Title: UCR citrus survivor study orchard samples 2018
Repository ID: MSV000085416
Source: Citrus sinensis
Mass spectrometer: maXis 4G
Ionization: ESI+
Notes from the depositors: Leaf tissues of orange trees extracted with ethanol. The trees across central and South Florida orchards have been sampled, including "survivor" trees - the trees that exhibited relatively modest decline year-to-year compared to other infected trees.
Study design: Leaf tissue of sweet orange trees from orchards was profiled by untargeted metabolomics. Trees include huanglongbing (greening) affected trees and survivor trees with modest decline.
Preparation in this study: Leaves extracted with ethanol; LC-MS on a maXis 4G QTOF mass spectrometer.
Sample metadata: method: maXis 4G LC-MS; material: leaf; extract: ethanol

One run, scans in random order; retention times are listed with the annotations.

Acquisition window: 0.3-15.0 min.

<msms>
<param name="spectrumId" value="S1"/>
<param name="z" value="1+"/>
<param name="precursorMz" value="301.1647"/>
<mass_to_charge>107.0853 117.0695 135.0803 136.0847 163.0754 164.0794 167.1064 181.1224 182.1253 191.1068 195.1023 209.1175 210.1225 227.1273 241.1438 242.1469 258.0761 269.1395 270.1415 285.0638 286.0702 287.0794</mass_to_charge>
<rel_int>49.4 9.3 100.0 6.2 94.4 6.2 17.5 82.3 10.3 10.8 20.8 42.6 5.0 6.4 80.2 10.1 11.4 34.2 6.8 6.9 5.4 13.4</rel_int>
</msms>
Ion C15H25O6+, likely [M+H]+ of C15H24O6; structure open. Elutes at 331 s.
Peak formulas, by exact mass: 269.1395 = C14H21O5+ | 241.1438 = C13H21O4+ | 227.1273 = C12H19O4+ | 209.1175 = C12H17O3+ | 195.1023 = C11H15O3+ | 191.1068 = C12H15O2+ | 181.1224 = C11H17O2+ | 167.1064 = C10H15O2+ | 163.0754 = C10H11O2+ | 135.0803 = C9H11O+ | 117.0695 = C9H9+ | 107.0853 = C8H11+

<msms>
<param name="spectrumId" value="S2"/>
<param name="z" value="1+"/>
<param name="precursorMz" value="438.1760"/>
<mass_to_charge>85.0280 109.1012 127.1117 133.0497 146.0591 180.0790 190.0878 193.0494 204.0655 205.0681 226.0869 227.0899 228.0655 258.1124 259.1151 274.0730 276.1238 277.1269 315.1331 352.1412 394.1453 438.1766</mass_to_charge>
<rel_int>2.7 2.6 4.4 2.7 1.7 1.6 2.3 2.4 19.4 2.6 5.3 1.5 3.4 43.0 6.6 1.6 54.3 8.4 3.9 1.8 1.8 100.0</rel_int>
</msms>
Ion C21H28NO9+, likely [M+H]+ of C21H27NO9; structure open. Class: Quinolines and derivatives. Elutes at 101 s.
Peak formulas, by exact mass: 438.1766 = C21H28NO9+ precursor | 276.1238 = C15H18NO4+ | 258.1124 = C15H16NO3+ | 228.0655 = C13H10NO3+ | 226.0869 = C14H12NO2+ | 204.0655 = C11H10NO3+ | 193.0494 = C10H9O4+ | 133.0497 = C5H9O4+ | 127.1117 = C8H15O+ | 109.1012 = C8H13+ | 85.0280 = C4H5O2+

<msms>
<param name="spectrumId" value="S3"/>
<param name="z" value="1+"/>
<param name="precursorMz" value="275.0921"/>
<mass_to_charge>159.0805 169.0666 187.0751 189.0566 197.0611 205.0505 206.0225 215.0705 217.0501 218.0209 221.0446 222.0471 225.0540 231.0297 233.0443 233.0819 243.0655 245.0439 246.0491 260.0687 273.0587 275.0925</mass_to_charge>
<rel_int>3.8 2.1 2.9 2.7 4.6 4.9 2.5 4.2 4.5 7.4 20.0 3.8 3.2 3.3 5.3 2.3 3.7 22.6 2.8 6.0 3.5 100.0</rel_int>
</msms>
Ion C15H15O5+, likely [M+H]+ of C15H14O5; structure open. Elutes at 257 s.
Peak formulas, by exact mass: 275.0925 = C15H15O5+ precursor | 260.0687 = C14H12O5+• | 245.0439 = C13H9O5+ | 243.0655 = C14H11O4+ | 233.0819 = C13H13O4+ | 233.0443 = C12H9O5+ | 231.0297 = C12H7O5+ | 225.0540 = C14H9O3+ | 221.0446 = C11H9O5+ | 218.0209 = C11H6O5+• | 217.0501 = C12H9O4+ | 215.0705 = C13H11O3+ | 205.0505 = C11H9O4+ | 187.0751 = C12H11O2+ | 159.0805 = C11H11O+

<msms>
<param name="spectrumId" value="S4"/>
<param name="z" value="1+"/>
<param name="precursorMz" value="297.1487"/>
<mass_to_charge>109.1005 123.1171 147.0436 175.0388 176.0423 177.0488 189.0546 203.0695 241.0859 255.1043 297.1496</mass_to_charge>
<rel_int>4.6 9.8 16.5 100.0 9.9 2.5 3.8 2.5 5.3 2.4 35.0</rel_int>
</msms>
Composition C19H21O3+; not identified further. Elutes at 288 s.
Peak formulas, by exact mass: 297.1496 = C19H21O3+ precursor | 241.0859 = C15H13O3+ | 175.0388 = C10H7O3+ | 147.0436 = C9H7O2+ | 123.1171 = C9H15+ | 109.1005 = C8H13+

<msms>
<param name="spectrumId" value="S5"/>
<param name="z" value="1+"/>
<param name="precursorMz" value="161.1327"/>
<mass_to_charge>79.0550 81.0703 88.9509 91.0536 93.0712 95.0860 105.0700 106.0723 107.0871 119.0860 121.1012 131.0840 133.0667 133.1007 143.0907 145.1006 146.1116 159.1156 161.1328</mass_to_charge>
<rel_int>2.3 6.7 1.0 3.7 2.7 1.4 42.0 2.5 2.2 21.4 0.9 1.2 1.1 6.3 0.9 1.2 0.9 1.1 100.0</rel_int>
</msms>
Composition C12H17+; not identified further. Elutes at 106 s.
Chance of each structure for C12H18O [M+H-H2O]+: 0.06 1-ethenyl-2-methyl-5-prop-1-en-2-ylcyclohex-2-en-1-ol, C=CC1(O)CC(C(=C)C)CC=C1C | 0.06 CC1(C)C2CC=C(C3(O)CC3)C1C2 | 0.04 3-(6,6-dimethyl-2-bicyclo[3.1.1]hept-2-enyl)prop-2-en-1-ol, CC1(C)C2CC=C(C=CCO)C1C2 | 0.03 4,7-dimethyl-2,3,4,4a,5,6-hexahydronaphthalen-2-ol, CC1=CC2=CC(O)CC(C)C2CC1 | 0.81 none of these
Peak formulas, by exact mass: 161.1328 = C12H17+ precursor | 133.1007 = C10H13+ | 119.0860 = C9H11+ | 105.0700 = C8H9+ | 91.0536 = C7H7+ | 81.0703 = C6H9+ | 79.0550 = C6H7+

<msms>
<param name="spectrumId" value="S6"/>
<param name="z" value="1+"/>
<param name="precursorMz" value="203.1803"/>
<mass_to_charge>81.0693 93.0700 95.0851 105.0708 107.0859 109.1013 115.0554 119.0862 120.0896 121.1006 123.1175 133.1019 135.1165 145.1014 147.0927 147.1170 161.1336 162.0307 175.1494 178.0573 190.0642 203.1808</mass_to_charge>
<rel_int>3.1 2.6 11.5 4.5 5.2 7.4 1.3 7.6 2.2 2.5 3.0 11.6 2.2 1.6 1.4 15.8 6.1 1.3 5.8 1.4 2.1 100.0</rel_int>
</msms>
Composition C15H23+; not identified further. Elutes at 406 s.
Peak formulas, by exact mass: 203.1808 = C15H23+ precursor | 161.1336 = C12H17+ | 147.1170 = C11H15+ | 145.1014 = C11H13+ | 135.1165 = C10H15+ | 133.1019 = C10H13+ | 123.1175 = C9H15+ | 121.1006 = C9H13+ | 119.0862 = C9H11+ | 109.1013 = C8H13+ | 107.0859 = C8H11+ | 105.0708 = C8H9+ | 95.0851 = C7H11+ | 93.0700 = C7H9+ | 81.0693 = C6H9+

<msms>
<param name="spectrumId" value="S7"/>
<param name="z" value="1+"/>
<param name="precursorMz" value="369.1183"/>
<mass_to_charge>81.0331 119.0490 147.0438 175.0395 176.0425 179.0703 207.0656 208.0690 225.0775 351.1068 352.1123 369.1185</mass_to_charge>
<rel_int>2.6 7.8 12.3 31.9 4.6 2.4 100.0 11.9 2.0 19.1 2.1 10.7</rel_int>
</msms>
Composition C17H21O9+; not identified further. Elutes at 163 s.
Peak formulas, by exact mass: 369.1185 = C17H21O9+ precursor | 351.1068 = C17H19O8+ | 207.0656 = C11H11O4+ | 175.0395 = C10H7O3+ | 147.0438 = C9H7O2+ | 119.0490 = C8H7O+

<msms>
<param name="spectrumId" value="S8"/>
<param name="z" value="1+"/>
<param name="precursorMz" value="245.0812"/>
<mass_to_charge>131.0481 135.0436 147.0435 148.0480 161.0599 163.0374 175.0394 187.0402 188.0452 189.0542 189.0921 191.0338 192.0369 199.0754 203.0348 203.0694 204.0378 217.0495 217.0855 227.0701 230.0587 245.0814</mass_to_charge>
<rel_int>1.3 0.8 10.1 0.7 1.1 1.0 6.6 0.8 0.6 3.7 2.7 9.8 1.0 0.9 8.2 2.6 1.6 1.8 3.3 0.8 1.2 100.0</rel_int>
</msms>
Ion C14H13O4+, likely [M+H]+ of C14H12O4; structure open. Class: Coumarins and derivatives. Elutes at 271 s.
Peak formulas, by exact mass: 245.0814 = C14H13O4+ precursor | 227.0701 = C14H11O3+ | 217.0855 = C13H13O3+ | 217.0495 = C12H9O4+ | 203.0348 = C11H7O4+ | 199.0754 = C13H11O2+ | 191.0338 = C10H7O4+ | 189.0921 = C12H13O2+ | 189.0542 = C11H9O3+ | 175.0394 = C10H7O3+ | 161.0599 = C10H9O2+ | 147.0435 = C9H7O2+ | 135.0436 = C8H7O2+

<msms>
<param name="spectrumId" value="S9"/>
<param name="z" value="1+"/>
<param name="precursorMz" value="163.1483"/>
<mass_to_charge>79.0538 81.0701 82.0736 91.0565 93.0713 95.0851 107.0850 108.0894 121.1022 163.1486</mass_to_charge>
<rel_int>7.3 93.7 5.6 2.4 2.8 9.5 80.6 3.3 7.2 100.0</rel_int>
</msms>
Composition C12H19+; not identified further. Elutes at 271 s.
Peak formulas, by exact mass: 163.1486 = C12H19+ precursor | 121.1022 = C9H13+ | 107.0850 = C8H11+ | 95.0851 = C7H11+ | 81.0701 = C6H9+ | 79.0538 = C6H7+

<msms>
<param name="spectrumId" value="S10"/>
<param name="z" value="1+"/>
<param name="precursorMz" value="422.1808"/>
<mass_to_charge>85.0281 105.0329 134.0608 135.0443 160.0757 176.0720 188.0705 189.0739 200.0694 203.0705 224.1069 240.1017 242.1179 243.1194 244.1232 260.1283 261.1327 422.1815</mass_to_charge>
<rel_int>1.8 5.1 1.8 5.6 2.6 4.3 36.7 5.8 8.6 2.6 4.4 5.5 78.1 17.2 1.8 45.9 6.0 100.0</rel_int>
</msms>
Ion C21H28NO8+, likely [M+H]+ of C21H27NO8; structure open. Elutes at 147 s.
Peak formulas, by exact mass: 422.1815 = C21H28NO8+ precursor | 260.1283 = C15H18NO3+ | 242.1179 = C15H16NO2+ | 240.1017 = C15H14NO2+ | 224.1069 = C15H14NO+ | 188.0705 = C11H10NO2+ | 135.0443 = C8H7O2+ | 105.0329 = C7H5O+

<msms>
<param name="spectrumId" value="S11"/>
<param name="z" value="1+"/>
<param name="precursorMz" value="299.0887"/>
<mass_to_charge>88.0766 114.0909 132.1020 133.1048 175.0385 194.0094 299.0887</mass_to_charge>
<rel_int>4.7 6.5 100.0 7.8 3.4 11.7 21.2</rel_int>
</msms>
Ion C13H19N2O2S2+, likely [M+H]+ of C13H18N2O2S2; structure open. Elutes at 138 s.
Chance of each structure for C13H18N2O2S2 [M+H]+: 0.21 OCCN(CCO)CCSc1nc2ccccc2s1 (in silico) | 0.79 none of these
Peak formulas, by exact mass: 299.0887 = C13H19N2O2S2+ precursor | 194.0094 = C9H8NS2+ | 132.1020 = C6H14NO2+ | 114.0909 = C6H12NO+ | 88.0766 = C4H10NO+

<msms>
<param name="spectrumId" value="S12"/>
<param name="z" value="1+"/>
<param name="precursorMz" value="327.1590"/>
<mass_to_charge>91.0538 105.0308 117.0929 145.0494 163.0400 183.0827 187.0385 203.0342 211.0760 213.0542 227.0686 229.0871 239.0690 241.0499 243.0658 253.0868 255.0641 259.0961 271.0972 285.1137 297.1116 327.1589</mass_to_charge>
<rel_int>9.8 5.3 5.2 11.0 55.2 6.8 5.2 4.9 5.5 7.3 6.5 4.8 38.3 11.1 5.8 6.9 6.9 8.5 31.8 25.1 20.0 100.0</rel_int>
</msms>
Ion C20H23O4+, likely [M+H]+ of C20H22O4; structure open. Elutes at 79 s.
Chance of each structure for C20H22O4 [M+H]+: 0.10 C=CC(C)(C)c1c(OC)c2c(c3ccc(=O)oc13)OC(C)(C)C=C2 | 0.08 Dentatin, C=CC(C)(C)c1c2c(c(OC)c3ccc(=O)oc13)C=CC(C)(C)O2 | 0.82 none of these
Peak formulas, by exact mass: 327.1589 = C20H23O4+ precursor | 297.1116 = C18H17O4+ | 285.1137 = C17H17O4+ | 271.0972 = C16H15O4+ | 259.0961 = C15H15O4+ | 253.0868 = C16H13O3+ | 243.0658 = C14H11O4+ | 241.0499 = C14H9O4+ | 229.0871 = C14H13O3+ | 213.0542 = C13H9O3+ | 211.0760 = C14H11O2+ | 203.0342 = C11H7O4+ | 187.0385 = C11H7O3+ | 163.0400 = C9H7O3+ | 145.0494 = C6H9O4+ | 91.0538 = C7H7+

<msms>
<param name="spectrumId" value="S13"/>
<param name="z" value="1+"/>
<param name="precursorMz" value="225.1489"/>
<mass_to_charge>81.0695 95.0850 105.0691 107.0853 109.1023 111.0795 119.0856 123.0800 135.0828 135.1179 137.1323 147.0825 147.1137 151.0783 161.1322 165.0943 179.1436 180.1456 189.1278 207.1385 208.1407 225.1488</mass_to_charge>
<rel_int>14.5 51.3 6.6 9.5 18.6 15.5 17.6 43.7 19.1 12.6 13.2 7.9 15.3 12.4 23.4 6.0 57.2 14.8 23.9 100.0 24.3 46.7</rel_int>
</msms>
Ion C13H21O3+, likely [M+H]+ of C13H20O3; structure open. Elutes at 131 s.
Peak formulas, by exact mass: 225.1488 = C13H21O3+ precursor | 207.1385 = C13H19O2+ | 189.1278 = C13H17O+ | 179.1436 = C12H19O+ | 161.1322 = C12H17+ | 137.1323 = C10H17+ | 135.1179 = C10H15+ | 123.0800 = C8H11O+ | 119.0856 = C9H11+ | 107.0853 = C8H11+ | 105.0691 = C8H9+ | 95.0850 = C7H11+ | 81.0695 = C6H9+

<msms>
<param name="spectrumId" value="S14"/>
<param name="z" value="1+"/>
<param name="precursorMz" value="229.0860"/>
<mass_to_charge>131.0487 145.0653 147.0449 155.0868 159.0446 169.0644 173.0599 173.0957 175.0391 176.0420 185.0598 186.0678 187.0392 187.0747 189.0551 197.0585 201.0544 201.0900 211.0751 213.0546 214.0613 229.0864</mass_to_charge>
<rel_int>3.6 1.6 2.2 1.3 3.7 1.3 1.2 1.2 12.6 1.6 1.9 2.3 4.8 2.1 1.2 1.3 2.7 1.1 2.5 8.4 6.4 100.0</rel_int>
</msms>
Ion C14H13O3+, likely [M+H]+ of C14H12O3; structure open. Elutes at 153 s.
Chance of each structure for C14H12O3 [M+H]+: 0.19 Seselin, CC1(C)C=Cc2c(ccc3ccc(=O)oc23)O1 | 0.11 Xanthyletin, CC1(C)C=Cc2cc3ccc(=O)oc3cc2O1 | 0.70 none of these
Peak formulas, by exact mass: 229.0864 = C14H13O3+ precursor | 213.0546 = C13H9O3+ | 211.0751 = C14H11O2+ | 201.0544 = C12H9O3+ | 189.0551 = C11H9O3+ | 187.0747 = C12H11O2+ | 187.0392 = C11H7O3+ | 186.0678 = C12H10O2+• | 185.0598 = C12H9O2+ | 175.0391 = C10H7O3+ | 173.0957 = C12H13O+ | 173.0599 = C11H9O2+ | 169.0644 = C12H9O+ | 159.0446 = C10H7O2+ | 147.0449 = C9H7O2+ | 145.0653 = C10H9O+ | 131.0487 = C9H7O+

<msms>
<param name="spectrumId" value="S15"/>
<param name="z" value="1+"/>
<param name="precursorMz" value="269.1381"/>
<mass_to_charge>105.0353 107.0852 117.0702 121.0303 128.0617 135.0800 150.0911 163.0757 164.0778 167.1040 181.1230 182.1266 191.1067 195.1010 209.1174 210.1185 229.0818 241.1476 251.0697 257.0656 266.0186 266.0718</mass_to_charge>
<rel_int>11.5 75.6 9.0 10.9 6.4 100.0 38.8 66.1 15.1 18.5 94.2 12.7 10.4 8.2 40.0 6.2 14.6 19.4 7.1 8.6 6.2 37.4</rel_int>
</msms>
Composition C14H21O5+; not identified further. Elutes at 333 s.
Peak formulas, by exact mass: 209.1174 = C12H17O3+ | 195.1010 = C11H15O3+ | 191.1067 = C12H15O2+ | 181.1230 = C11H17O2+ | 163.0757 = C10H11O2+ | 135.0800 = C9H11O+ | 117.0702 = C9H9+ | 107.0852 = C8H11+

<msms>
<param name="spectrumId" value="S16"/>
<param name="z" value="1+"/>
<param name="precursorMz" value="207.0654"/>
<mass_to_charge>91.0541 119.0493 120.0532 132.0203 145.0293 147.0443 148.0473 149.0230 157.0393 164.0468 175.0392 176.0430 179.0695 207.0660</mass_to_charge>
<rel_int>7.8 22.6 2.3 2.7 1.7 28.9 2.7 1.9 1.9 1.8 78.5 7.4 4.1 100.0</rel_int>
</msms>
Composition C11H11O4+; not identified further. Elutes at 165 s.
Peak formulas, by exact mass: 207.0660 = C11H11O4+ precursor | 179.0695 = C10H11O3+ | 175.0392 = C10H7O3+ | 147.0443 = C9H7O2+ | 119.0493 = C8H7O+ | 91.0541 = C7H7+

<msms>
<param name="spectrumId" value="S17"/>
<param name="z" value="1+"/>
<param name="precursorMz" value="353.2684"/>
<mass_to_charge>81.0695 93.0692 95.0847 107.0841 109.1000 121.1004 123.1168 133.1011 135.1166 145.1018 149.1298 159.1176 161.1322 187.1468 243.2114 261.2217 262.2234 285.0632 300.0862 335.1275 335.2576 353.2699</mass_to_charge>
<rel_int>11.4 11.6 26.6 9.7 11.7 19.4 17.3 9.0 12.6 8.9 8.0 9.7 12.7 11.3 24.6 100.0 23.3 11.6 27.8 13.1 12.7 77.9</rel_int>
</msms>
Ion C21H37O4+, likely [M+H]+ of C21H36O4; structure open. Class: Fatty Acyls. Elutes at 370 s.
Peak formulas, by exact mass: 353.2699 = C21H37O4+ precursor | 335.2576 = C21H35O3+ | 261.2217 = C18H29O+ | 243.2114 = C18H27+ | 161.1322 = C12H17+ | 159.1176 = C12H15+ | 145.1018 = C11H13+ | 135.1166 = C10H15+ | 133.1011 = C10H13+ | 123.1168 = C9H15+ | 121.1004 = C9H13+ | 95.0847 = C7H11+ | 93.0692 = C7H9+ | 81.0695 = C6H9+

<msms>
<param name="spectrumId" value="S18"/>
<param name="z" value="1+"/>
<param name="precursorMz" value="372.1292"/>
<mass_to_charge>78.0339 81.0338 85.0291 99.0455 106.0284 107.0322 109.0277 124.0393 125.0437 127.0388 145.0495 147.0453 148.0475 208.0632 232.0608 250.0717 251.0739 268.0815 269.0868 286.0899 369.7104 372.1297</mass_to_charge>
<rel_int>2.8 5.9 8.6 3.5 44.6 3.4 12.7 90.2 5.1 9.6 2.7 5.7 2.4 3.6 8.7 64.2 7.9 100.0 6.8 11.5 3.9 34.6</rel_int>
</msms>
Ion C16H22NO9+, likely [M+H]+ of C16H21NO9; structure open. Elutes at 97 s.
Chance of each structure for C16H21NO9 [M+H]+: 0.13 CC(C)(OC1OC(COC(=O)c2cccnc2)C(O)C(O)C1O)C(=O)O (in silico) | 0.87 none of these
Peak formulas, by exact mass: 372.1297 = C16H22NO9+ precursor | 268.0815 = C12H14NO6+ | 250.0717 = C12H12NO5+ | 127.0388 = C6H7O3+ | 124.0393 = C6H6NO2+ | 109.0277 = C6H5O2+ | 106.0284 = C6H4NO+ | 85.0291 = C4H5O2+ | 81.0338 = C5H5O+

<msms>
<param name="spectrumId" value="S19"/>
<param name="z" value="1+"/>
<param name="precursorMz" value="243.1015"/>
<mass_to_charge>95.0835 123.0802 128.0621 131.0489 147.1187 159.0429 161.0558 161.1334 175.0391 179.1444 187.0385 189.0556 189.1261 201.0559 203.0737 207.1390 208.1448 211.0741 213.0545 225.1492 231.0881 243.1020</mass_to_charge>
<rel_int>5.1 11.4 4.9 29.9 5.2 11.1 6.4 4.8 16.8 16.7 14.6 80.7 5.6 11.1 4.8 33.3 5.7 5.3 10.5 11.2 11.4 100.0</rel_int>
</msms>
Composition C15H15O3+; not identified further. Elutes at 134 s.
Peak formulas, by exact mass: 243.1020 = C15H15O3+ precursor | 213.0545 = C13H9O3+ | 189.0556 = C11H9O3+ | 187.0385 = C11H7O3+ | 175.0391 = C10H7O3+ | 131.0489 = C9H7O+ | 123.0802 = C8H11O+

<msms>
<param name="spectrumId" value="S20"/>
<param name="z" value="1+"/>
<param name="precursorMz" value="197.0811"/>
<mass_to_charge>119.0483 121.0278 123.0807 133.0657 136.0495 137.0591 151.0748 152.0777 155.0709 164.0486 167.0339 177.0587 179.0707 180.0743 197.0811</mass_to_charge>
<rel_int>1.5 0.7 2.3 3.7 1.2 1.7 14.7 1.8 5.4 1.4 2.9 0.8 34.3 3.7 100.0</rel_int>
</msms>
[M+H]+ of Xanthoxylin (C10H12O4); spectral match. Oc1cc(OC)cc(OC)c1C(C)=O. Elutes at 289 s.
Peak formulas, by exact mass: 197.0811 = C10H13O4+ precursor | 179.0707 = C10H11O3+ | 155.0709 = C8H11O3+ | 151.0748 = C9H11O2+ | 137.0591 = C8H9O2+ | 133.0657 = C9H9O+ | 123.0807 = C8H11O+ | 119.0483 = C8H7O+
